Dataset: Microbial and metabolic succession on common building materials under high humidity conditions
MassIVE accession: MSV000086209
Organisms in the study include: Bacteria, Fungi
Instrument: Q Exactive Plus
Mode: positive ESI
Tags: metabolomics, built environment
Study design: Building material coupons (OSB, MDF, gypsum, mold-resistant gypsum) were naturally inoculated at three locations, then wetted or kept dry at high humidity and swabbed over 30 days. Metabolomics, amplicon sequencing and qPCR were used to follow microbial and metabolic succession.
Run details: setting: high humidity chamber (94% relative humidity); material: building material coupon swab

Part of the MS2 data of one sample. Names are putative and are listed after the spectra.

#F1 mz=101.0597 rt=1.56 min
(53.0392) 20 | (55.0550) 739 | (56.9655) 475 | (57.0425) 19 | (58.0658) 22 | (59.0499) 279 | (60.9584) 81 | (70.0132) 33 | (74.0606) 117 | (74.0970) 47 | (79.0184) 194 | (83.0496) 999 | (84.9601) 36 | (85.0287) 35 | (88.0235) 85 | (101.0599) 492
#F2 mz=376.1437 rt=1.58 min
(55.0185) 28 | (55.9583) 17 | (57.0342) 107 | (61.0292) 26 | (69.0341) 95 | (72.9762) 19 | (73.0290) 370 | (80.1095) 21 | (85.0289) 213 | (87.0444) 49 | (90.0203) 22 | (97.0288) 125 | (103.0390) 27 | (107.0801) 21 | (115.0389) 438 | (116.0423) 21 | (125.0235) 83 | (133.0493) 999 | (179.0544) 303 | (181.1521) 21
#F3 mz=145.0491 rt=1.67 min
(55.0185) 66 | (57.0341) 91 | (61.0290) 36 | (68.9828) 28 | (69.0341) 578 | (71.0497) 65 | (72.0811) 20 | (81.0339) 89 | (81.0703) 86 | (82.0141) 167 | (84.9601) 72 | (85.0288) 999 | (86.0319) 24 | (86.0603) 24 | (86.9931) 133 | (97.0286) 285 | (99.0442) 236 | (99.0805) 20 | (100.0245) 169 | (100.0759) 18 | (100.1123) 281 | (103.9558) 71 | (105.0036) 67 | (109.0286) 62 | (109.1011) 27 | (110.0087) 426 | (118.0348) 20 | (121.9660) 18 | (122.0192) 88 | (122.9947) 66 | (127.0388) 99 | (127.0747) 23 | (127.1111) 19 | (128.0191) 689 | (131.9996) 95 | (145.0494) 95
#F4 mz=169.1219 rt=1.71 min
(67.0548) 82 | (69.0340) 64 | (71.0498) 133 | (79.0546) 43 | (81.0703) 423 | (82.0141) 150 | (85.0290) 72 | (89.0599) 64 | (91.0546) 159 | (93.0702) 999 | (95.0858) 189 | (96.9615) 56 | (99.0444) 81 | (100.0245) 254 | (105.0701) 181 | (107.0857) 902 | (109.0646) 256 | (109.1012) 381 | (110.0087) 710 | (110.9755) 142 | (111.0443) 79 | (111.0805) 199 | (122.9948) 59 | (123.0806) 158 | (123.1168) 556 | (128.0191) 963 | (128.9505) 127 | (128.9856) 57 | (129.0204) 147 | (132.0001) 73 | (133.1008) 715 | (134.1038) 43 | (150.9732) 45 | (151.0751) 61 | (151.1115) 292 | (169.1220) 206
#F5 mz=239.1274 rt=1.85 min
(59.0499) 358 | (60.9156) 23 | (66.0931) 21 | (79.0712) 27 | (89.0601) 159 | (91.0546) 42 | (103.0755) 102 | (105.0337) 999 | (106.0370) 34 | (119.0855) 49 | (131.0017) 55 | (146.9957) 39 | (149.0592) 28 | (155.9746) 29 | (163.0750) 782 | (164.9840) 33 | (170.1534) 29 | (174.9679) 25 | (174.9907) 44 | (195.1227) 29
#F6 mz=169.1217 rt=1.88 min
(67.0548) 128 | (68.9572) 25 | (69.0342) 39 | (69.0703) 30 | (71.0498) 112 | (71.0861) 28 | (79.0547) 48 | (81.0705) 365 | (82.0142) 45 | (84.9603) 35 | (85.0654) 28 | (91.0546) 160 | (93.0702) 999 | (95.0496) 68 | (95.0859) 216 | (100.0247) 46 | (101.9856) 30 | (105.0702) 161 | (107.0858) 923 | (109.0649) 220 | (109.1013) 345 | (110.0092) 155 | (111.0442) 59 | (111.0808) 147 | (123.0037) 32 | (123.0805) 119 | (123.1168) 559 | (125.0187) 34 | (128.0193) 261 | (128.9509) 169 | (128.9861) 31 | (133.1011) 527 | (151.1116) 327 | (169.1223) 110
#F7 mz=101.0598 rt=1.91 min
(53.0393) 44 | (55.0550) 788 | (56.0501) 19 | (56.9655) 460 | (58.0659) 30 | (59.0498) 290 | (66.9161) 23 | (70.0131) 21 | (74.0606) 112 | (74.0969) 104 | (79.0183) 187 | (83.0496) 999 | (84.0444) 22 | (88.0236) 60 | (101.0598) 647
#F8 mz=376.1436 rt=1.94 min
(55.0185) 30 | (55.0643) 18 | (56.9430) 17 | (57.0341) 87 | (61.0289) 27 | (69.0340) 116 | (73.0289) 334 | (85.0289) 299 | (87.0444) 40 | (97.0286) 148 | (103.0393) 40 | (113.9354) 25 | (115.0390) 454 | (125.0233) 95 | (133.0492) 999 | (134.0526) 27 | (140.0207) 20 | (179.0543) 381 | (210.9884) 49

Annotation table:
F1 (101.0597): Likely formula C5H8O2 ([M+H]+, ion C5H9O2+).
Annotated peaks: 55.0550 C4H7+; 59.0499 C3H7O+; 83.0496 C5H7O+; 101.0599 precursor
Structure candidates for C5H8O2 [M+H]+, most likely first: Acetylacetone, CC(=O)CC(C)=O 19%; 4-Oxopentanal, CC(=O)CCC=O 10%; Glutaraldehyde, O=CCCCC=O 9%; not listed 62%
F2 (376.1437): [M+NH4]+ of Lactobionic acid (C12H22O12); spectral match. O=C(O)C(O)C(O)C(OC1OC(CO)C(O)C(O)C1O)C(O)CO A positional isomer or stereoisomer could give the same spectrum.
Annotated peaks: 55.0185 C3H3O+; 57.0342 C3H5O+; 61.0292 C2H5O2+; 69.0341 C4H5O+; 73.0290 C3H5O2+; 85.0289 C4H5O2+; 87.0444 C4H7O2+; 97.0288 C5H5O2+; 103.0390 C4H7O3+; 115.0389 C5H7O3+; 125.0235 C6H5O3+; 133.0493 C5H9O4+; 179.0544 C6H11O6+
F3 (145.0491): The ion is C6H9O4+. Possibly formed in the source.
Annotated peaks: 55.0185 C3H3O+; 57.0341 C3H5O+; 69.0341 C4H5O+; 71.0497 C4H7O+; 81.0339 C5H5O+; 85.0288 C4H5O2+; 97.0286 C5H5O2+; 99.0442 C5H7O2+; 109.0286 C6H5O2+; 127.0388 C6H7O3+; 145.0494 precursor
F4 (169.1219): Likely formula C10H16O2 ([M+H]+, ion C10H17O2+).
Annotated peaks: 67.0548 C5H7+; 69.0340 C4H5O+; 71.0498 C4H7O+; 79.0546 C6H7+; 81.0703 C6H9+; 85.0290 C4H5O2+; 91.0546 C7H7+; 93.0702 C7H9+; 95.0858 C7H11+; 99.0444 C5H7O2+; 105.0701 C8H9+; 107.0857 C8H11+; 109.0646 C7H9O+; 109.1012 C8H13+; 111.0443 C6H7O2+; 111.0805 C7H11O+; 123.0806 C8H11O+; 123.1168 C9H15+; 133.1008 C10H13+; 151.1115 C10H15O+; 169.1220 precursor
F5 (239.1274): Likely formula C13H18O4 ([M+H]+, ion C13H19O4+).
Annotated peaks: 59.0499 C3H7O+; 89.0601 C4H9O2+; 91.0546 C7H7+; 103.0755 C5H11O2+; 105.0337 C7H5O+; 119.0855 C9H11+; 163.0750 C10H11O2+
Structure candidates for C13H18O4 [M+H]+, most likely first: 2-[2-(2-methoxyethoxy)ethoxy]-1-phenylethanone, COCCOCCOCC(=O)c1ccccc1 14%; 1-(2-hydroxypropoxy)propan-2-yl benzoate, CC(O)COCC(C)OC(=O)c1ccccc1 9%; not listed 77%
F6 (169.1217): Likely formula C10H16O2 ([M+H]+, ion C10H17O2+).
Annotated peaks: 67.0548 C5H7+; 71.0498 C4H7O+; 79.0547 C6H7+; 81.0705 C6H9+; 91.0546 C7H7+; 93.0702 C7H9+; 95.0496 C6H7O+; 95.0859 C7H11+; 105.0702 C8H9+; 107.0858 C8H11+; 109.0649 C7H9O+; 109.1013 C8H13+; 111.0442 C6H7O2+; 111.0808 C7H11O+; 123.0805 C8H11O+; 123.1168 C9H15+; 133.1011 C10H13+; 151.1116 C10H15O+; 169.1223 precursor
F7 (101.0598): Likely formula C5H8O2 ([M+H]+, ion C5H9O2+).
Annotated peaks: 53.0393 C4H5+; 55.0550 C4H7+; 59.0498 C3H7O+; 83.0496 C5H7O+; 101.0598 precursor
Structure candidates for C5H8O2 [M+H]+, most likely first: Acetylacetone, CC(=O)CC(C)=O 35%; 4-Oxopentanal, CC(=O)CCC=O 10%; Glutaraldehyde, O=CCCCC=O 9%; not listed 46%
F8 (376.1436): Neutral formula C12H22O12 ([M+NH4]+); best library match Lactobionic acid, SMILES O=C(O)C(O)C(O)C(OC1OC(CO)C(O)C(O)C1O)C(O)CO. A positional isomer or stereoisomer could give the same spectrum. Compound class: Fatty Acyls.
Annotated peaks: 55.0185 C3H3O+; 57.0341 C3H5O+; 61.0289 C2H5O2+; 69.0340 C4H5O+; 73.0289 C3H5O2+; 85.0289 C4H5O2+; 87.0444 C4H7O2+; 97.0286 C5H5O2+; 103.0393 C4H7O3+; 115.0390 C5H7O3+; 125.0233 C6H5O3+; 133.0492 C5H9O4+; 179.0543 C6H11O6+
